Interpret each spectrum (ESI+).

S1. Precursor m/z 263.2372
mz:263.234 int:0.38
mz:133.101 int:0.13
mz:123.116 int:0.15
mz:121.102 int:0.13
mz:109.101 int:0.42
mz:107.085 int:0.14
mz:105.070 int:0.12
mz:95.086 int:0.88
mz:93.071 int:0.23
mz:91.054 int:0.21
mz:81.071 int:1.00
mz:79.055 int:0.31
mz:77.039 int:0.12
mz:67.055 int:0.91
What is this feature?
The ion is C18H31O+. Likely class: Fatty Acyls. RT = 503 s.
Peak assignments: 263.234 precursor | 133.101 C10H13+ loss of C8H18O | 123.116 C9H15+ loss of C9H16O | 109.101 C8H13+ loss of C10H18O | 107.085 C8H11+ loss of C10H20O | 105.070 C8H9+ loss of C10H22O | 95.086 C7H11+ loss of C11H20O | 93.071 C7H9+ loss of C11H22O | 91.054 C7H7+ loss of C11H24O | 81.071 C6H9+ loss of C12H22O | 79.055 C6H7+ loss of C12H24O | 77.039 C6H5+ loss of C12H26O | 67.055 C5H7+ loss of C13H24O

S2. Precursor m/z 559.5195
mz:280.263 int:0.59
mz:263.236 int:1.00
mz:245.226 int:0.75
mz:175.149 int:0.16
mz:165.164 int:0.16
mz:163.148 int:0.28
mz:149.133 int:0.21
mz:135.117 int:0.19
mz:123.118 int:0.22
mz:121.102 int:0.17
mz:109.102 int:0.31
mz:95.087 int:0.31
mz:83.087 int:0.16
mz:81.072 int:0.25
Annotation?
The ion is C36H67N2O2+. RT = 501 s.
Peak assignments: 280.263 C18H34NO+ | 263.236 C18H31O+ | 245.226 C18H29+ | 175.149 C13H19+ | 165.164 C12H21+ | 163.148 C12H19+ | 149.133 C11H17+ | 135.117 C10H15+ | 123.118 C9H15+ | 109.102 C8H13+ | 95.087 C7H11+

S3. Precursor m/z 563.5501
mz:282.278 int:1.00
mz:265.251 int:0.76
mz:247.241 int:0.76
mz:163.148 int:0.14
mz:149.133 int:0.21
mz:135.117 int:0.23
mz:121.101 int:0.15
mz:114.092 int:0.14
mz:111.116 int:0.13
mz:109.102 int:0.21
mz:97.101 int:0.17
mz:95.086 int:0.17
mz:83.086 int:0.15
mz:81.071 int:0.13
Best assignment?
The ion is C36H71N2O2+. Likely class: Fatty Acyls. RT = 525 s.
Peak assignments: 282.278 C18H36NO+ | 265.251 C18H33O+ | 247.241 C18H31+ | 163.148 C12H19+ | 149.133 C11H17+ | 135.117 C10H15+ | 121.101 C9H13+ | 114.092 C6H12NO+ | 109.102 C8H13+ | 97.101 C7H13+ | 95.086 C7H11+ | 83.086 C6H11+ | 81.071 C6H9+

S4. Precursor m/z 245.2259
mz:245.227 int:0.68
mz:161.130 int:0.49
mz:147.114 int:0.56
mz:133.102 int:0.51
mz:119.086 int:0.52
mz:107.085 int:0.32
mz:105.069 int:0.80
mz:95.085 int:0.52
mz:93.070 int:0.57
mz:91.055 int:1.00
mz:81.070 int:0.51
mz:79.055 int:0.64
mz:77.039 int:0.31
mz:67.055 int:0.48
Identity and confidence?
The ion is C18H29+. RT = 500 s.
Peak assignments: 245.227 precursor | 133.102 C10H13+ loss of C8H16 | 119.086 C9H11+ loss of C9H18 | 107.085 C8H11+ loss of C10H18 | 95.085 C7H11+ loss of C11H18 | 93.070 C7H9+ loss of C11H20 | 91.055 C7H7+ loss of C11H22 | 81.070 C6H9+ loss of C12H20 | 79.055 C6H7+ loss of C12H22 | 77.039 C6H5+ loss of C12H24 | 67.055 C5H7+ loss of C13H22

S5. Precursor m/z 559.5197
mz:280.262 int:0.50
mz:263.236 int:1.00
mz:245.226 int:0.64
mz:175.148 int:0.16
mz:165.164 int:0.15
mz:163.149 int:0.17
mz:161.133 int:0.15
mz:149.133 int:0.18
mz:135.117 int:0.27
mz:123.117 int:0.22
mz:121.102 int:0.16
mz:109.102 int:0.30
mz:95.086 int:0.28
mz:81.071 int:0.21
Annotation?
The ion is C36H67N2O2+. Likely class: Fatty Acyls. RT = 502 s.
Peak assignments: 280.262 C18H34NO+ | 263.236 C18H31O+ | 245.226 C18H29+ | 175.148 C13H19+ | 165.164 C12H21+ | 163.149 C12H19+ | 161.133 C12H17+ | 149.133 C11H17+ | 135.117 C10H15+ | 123.117 C9H15+ | 121.102 C9H13+ | 109.102 C8H13+ | 95.086 C7H11+

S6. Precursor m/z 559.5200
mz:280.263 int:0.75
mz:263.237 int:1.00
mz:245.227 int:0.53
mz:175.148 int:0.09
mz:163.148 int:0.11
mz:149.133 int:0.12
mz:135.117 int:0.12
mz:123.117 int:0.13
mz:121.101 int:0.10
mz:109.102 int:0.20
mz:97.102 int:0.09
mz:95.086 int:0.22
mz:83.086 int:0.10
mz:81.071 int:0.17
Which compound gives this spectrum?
The ion is C36H67N2O2+. RT = 496 s.
Peak assignments: 280.263 C18H34NO+ | 263.237 C18H31O+ | 245.227 C18H29+ | 175.148 C13H19+ | 163.148 C12H19+ | 149.133 C11H17+ | 135.117 C10H15+ | 123.117 C9H15+ | 121.101 C9H13+ | 109.102 C8H13+ | 97.102 C7H13+ | 95.086 C7H11+ | 83.086 C6H11+ | 81.071 C6H9+

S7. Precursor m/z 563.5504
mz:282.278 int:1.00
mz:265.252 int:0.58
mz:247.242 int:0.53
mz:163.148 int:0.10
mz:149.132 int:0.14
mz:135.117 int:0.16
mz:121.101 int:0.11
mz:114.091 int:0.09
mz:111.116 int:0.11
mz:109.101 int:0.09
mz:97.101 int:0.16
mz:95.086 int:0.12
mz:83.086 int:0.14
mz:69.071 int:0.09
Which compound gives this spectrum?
The ion is C36H71N2O2+. Likely class: Fatty Acyls. RT = 525 s.
Peak assignments: 282.278 C18H36NO+ | 265.252 C18H33O+ | 247.242 C18H31+ | 163.148 C12H19+ | 149.132 C11H17+ | 135.117 C10H15+ | 121.101 C9H13+ | 114.091 C6H12NO+ | 111.116 C8H15+ | 109.101 C8H13+ | 97.101 C7H13+ | 95.086 C7H11+ | 83.086 C6H11+

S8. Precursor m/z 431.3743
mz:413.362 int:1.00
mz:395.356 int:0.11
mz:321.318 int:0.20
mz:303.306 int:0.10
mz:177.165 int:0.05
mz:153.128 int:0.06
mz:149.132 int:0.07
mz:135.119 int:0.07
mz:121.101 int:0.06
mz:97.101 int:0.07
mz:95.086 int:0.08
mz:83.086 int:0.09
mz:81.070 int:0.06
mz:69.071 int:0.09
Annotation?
Ion C25H51O5+, likely [M+H]+ of C25H50O5; structure open. Likely class: Fatty Acyls. RT = 519 s.
Peak assignments: 413.362 C25H49O4+ loss of H2O | 303.306 C22H39+ loss of C3H12O5 | 177.165 C13H21+ | 153.128 C10H17O+ | 149.132 C11H17+ | 121.101 C9H13+ | 97.101 C7H13+ | 95.086 C7H11+ | 83.086 C6H11+ | 81.070 C6H9+ | 69.071 C5H9+

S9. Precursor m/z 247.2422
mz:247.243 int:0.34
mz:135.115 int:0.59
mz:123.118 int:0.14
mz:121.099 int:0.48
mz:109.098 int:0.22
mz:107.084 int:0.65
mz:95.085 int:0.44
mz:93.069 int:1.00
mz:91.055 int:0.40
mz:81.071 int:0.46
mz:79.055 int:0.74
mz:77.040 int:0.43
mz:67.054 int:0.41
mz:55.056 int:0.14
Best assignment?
The ion is C18H31+. RT = 530 s.
Peak assignments: 247.243 precursor | 123.118 C9H15+ loss of C9H16 | 95.085 C7H11+ loss of C11H20 | 93.069 C7H9+ loss of C11H22 | 91.055 C7H7+ loss of C11H24 | 81.071 C6H9+ loss of C12H22 | 79.055 C6H7+ loss of C12H24 | 77.040 C6H5+ loss of C12H26 | 67.054 C5H7+ loss of C13H24

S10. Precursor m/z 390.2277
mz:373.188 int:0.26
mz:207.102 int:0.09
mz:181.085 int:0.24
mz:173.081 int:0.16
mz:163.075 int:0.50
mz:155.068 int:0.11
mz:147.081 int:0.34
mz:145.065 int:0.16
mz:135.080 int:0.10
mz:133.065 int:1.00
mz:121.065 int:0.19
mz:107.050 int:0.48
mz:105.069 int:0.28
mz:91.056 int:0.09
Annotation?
The ion is C22H32NO5+. RT = 520 s.
Peak assignments: 207.102 C12H15O3+ loss of C10H17NO2 | 181.085 C10H13O3+ | 173.081 C8H13O4+ | 163.075 C10H11O2+ | 147.081 C10H11O+ | 145.065 C10H9O+ | 135.080 C9H11O+ | 133.065 C9H9O+ | 121.065 C8H9O+ | 107.050 C7H7O+ | 105.069 C8H9+

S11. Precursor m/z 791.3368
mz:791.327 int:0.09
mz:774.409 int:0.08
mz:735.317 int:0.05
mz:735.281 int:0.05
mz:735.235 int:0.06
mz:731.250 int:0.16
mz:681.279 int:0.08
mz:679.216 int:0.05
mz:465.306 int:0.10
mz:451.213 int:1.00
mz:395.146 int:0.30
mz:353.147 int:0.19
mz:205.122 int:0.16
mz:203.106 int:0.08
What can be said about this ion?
Unassigned. RT = 494 s

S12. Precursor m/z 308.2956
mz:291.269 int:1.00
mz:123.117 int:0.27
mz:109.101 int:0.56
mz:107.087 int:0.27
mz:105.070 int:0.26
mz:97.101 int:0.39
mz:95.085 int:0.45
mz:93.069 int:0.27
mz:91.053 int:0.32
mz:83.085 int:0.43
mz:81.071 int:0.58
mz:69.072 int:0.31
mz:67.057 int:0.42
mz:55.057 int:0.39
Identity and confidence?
The ion is C20H38NO+. RT = 537 s.
Peak assignments: 291.269 C20H35O+ loss of NH3 | 123.117 C9H15+ loss of C11H23NO | 109.101 C8H13+ loss of C12H25NO | 107.087 C8H11+ | 105.070 C8H9+ | 97.101 C7H13+ | 95.085 C7H11+ | 93.069 C7H9+ | 83.085 C6H11+

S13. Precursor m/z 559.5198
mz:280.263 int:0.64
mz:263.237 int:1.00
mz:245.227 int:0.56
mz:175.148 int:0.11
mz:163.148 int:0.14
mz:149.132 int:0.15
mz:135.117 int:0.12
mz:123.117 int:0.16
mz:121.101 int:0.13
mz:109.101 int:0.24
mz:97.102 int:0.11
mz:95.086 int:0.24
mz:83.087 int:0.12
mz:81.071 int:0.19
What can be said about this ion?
The ion is C36H67N2O2+. RT = 496 s.
Peak assignments: 280.263 C18H34NO+ | 263.237 C18H31O+ | 245.227 C18H29+ | 175.148 C13H19+ | 163.148 C12H19+ | 149.132 C11H17+ | 135.117 C10H15+ | 123.117 C9H15+ | 121.101 C9H13+ | 109.101 C8H13+ | 97.102 C7H13+ | 95.086 C7H11+ | 83.087 C6H11+ | 81.071 C6H9+

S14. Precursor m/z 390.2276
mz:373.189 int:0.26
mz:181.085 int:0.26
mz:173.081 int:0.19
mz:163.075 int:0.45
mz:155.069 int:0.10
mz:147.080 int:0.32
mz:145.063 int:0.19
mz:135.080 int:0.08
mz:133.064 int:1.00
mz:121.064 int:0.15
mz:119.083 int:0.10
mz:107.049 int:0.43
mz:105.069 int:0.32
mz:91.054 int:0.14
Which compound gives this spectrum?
The ion is C22H32NO5+. RT = 515 s.
Peak assignments: 181.085 C10H13O3+ | 173.081 C8H13O4+ | 163.075 C10H11O2+ | 147.080 C10H11O+ | 135.080 C9H11O+ | 133.064 C9H9O+ | 121.064 C8H9O+ | 107.049 C7H7O+ | 91.054 C7H7+

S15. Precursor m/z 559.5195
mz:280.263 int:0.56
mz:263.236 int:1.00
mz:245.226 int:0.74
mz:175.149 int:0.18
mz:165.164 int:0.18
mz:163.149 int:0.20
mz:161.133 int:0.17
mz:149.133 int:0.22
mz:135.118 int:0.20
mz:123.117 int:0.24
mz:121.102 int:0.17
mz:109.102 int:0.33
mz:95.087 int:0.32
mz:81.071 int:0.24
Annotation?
The ion is C36H67N2O2+. RT = 503 s.
Peak assignments: 280.263 C18H34NO+ | 263.236 C18H31O+ | 245.226 C18H29+ | 175.149 C13H19+ | 165.164 C12H21+ | 163.149 C12H19+ | 161.133 C12H17+ | 149.133 C11H17+ | 135.118 C10H15+ | 123.117 C9H15+ | 121.102 C9H13+ | 109.102 C8H13+ | 95.087 C7H11+

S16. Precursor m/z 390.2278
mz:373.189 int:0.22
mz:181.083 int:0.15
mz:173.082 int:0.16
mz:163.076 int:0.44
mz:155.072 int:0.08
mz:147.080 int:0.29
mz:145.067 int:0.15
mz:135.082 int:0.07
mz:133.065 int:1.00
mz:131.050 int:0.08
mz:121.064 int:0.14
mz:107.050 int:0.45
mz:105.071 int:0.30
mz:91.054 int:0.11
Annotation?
The ion is C22H32NO5+. RT = 518 s.
Peak assignments: 173.082 C8H13O4+ | 163.076 C10H11O2+ | 155.072 C8H11O3+ | 147.080 C10H11O+ | 133.065 C9H9O+ | 131.050 C9H7O+ | 121.064 C8H9O+ | 107.050 C7H7O+ | 91.054 C7H7+

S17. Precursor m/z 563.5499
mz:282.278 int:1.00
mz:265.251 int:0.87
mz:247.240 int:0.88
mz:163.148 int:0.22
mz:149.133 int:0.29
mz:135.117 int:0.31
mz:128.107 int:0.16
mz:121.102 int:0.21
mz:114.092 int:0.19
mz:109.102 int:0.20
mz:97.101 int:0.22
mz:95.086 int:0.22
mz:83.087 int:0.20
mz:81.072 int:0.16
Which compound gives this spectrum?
The ion is C36H71N2O2+. Likely class: Fatty Acyls. RT = 532 s.
Peak assignments: 282.278 C18H36NO+ | 163.148 C12H19+ | 149.133 C11H17+ | 135.117 C10H15+ | 128.107 C7H14NO+ | 121.102 C9H13+ | 114.092 C6H12NO+ | 109.102 C8H13+ | 97.101 C7H13+ | 95.086 C7H11+

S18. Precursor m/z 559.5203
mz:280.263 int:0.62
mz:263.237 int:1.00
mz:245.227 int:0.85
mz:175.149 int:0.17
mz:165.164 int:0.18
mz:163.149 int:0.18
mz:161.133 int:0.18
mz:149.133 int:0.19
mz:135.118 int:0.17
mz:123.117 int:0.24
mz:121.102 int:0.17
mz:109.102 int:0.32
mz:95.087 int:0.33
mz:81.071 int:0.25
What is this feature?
The ion is C36H67N2O2+. RT = 499 s.
Peak assignments: 280.263 C18H34NO+ | 263.237 C18H31O+ | 245.227 C18H29+ | 175.149 C13H19+ | 165.164 C12H21+ | 163.149 C12H19+ | 161.133 C12H17+ | 149.133 C11H17+ | 135.118 C10H15+ | 123.117 C9H15+ | 121.102 C9H13+ | 109.102 C8H13+ | 95.087 C7H11+

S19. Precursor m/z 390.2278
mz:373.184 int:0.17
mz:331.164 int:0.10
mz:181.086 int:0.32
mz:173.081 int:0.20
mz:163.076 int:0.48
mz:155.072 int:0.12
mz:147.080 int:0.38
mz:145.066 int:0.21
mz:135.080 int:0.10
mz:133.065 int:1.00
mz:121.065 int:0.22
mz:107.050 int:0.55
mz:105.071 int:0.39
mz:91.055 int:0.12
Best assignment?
The ion is C22H32NO5+. RT = 537 s.
Peak assignments: 181.086 C10H13O3+ | 173.081 C8H13O4+ | 163.076 C10H11O2+ | 147.080 C10H11O+ | 145.066 C10H9O+ | 135.080 C9H11O+ | 133.065 C9H9O+ | 121.065 C8H9O+ | 107.050 C7H7O+ | 105.071 C8H9+ | 91.055 C7H7+

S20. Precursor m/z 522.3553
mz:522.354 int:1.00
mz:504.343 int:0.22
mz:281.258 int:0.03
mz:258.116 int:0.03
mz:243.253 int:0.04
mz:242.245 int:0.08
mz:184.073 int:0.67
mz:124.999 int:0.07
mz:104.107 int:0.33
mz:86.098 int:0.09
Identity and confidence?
Fragments are those of a lysophosphatidylcholine. Mass fits LPC 18:1, C26H52NO7P, as [M+H]+. The chain is known only by its carbons and double bonds. RT = 496 s.
Peak assignments: 522.354 precursor | 504.343 C26H51NO6P+ loss of H2O | 184.073 C5H15NO4P+ | 124.999 C2H6O4P+ | 104.107 C5H14NO+

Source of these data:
Source given for the study: unidentified soil organisms
Acquired on: TripleTOF 5600
Material: soil
Method: positive mode, TripleTOF 5600
Study: Nitrogen deposition soil samples
